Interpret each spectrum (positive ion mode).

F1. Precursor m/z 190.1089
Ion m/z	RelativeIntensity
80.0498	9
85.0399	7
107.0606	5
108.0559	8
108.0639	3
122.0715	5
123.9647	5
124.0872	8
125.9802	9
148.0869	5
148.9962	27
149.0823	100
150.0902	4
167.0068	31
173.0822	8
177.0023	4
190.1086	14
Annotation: Ion formula C9H12N5+; adduct and structure open. (p = 0.99). Eluted at 783 s.
Assigned peaks: 190.1086 C9H12N5+ precursor; 173.0822 C9H9N4+ (loss of NH3); 149.0823 C7H9N4+ (loss of C2H3N); 148.0869 C8H10N3+ (loss of CH2N2); 124.0872 C6H10N3+ (loss of C3H2N2); 122.0715 C6H8N3+ (loss of C3H4N2); 108.0559 C5H6N3+ (loss of C4H6N2); 107.0606 C6H7N2+ (loss of C3H5N3); 80.0498 C5H6N+

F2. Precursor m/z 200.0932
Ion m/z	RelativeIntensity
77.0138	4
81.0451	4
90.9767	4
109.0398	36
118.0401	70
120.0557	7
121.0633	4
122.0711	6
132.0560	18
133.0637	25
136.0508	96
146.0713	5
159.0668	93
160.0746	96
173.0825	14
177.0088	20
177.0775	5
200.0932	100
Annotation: Ion formula C10H10N5+; adduct and structure open. (p = 0.93). Eluted at 784 s.
Assigned peaks: 200.0932 C10H10N5+ precursor; 173.0825 C9H9N4+ (loss of HCN); 160.0746 C8H8N4+•; 159.0668 C8H7N4+ (loss of C2H3N); 146.0713 C8H8N3+ (loss of C2H2N2); 133.0637 C7H7N3+•; 132.0560 C7H6N3+ (loss of C3H4N2); 122.0711 C6H8N3+ (loss of C4H2N2); 120.0557 C6H6N3+ (loss of C4H4N2); 118.0401 C6H4N3+ (loss of C4H6N2); 81.0451 C4H5N2+; 77.0138 C4HN2+

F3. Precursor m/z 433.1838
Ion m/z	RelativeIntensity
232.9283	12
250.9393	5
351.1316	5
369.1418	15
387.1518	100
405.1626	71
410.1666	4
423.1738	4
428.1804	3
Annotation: No confident match or formula. Eluted at 790 s.

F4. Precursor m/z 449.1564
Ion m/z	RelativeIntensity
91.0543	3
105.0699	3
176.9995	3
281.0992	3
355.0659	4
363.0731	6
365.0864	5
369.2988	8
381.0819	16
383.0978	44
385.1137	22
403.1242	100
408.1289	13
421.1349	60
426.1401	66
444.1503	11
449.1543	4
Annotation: Unassigned. Eluted at 787 s.

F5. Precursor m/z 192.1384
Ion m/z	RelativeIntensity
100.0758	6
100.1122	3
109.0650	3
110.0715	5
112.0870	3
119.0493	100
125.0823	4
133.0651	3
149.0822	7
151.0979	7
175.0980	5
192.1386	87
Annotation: Ion formula C12H18NO+; adduct and structure open. Likely class: Benzene and substituted derivatives. (p = 1.00). Eluted at 783 s.
Assigned peaks: 192.1386 C12H18NO+ precursor; 119.0493 C8H7O+ (loss of C4H11N); 100.0758 C5H10NO+ (loss of C7H8)

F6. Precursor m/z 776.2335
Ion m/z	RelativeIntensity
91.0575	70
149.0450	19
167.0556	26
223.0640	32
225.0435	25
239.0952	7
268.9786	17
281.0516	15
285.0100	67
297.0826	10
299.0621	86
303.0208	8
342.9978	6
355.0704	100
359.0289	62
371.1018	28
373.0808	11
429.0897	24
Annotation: Unknown. Eluted at 788 s.

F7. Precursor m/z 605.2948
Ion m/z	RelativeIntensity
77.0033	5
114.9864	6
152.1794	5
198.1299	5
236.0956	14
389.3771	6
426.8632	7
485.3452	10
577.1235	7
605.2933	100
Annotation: No annotation. Eluted at 787 s.

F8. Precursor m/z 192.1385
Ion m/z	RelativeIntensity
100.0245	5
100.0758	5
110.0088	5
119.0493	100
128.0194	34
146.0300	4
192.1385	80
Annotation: Ion formula C12H18NO+; adduct and structure open. Likely class: Benzene and substituted derivatives. (p = 1.00). Eluted at 789 s.
Assigned peaks: 192.1385 C12H18NO+ precursor; 119.0493 C8H7O+ (loss of C4H11N); 100.0758 C5H10NO+ (loss of C7H8)

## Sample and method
Source given for the study: environmental samples
Mass spectrometer: Q Exactive
Study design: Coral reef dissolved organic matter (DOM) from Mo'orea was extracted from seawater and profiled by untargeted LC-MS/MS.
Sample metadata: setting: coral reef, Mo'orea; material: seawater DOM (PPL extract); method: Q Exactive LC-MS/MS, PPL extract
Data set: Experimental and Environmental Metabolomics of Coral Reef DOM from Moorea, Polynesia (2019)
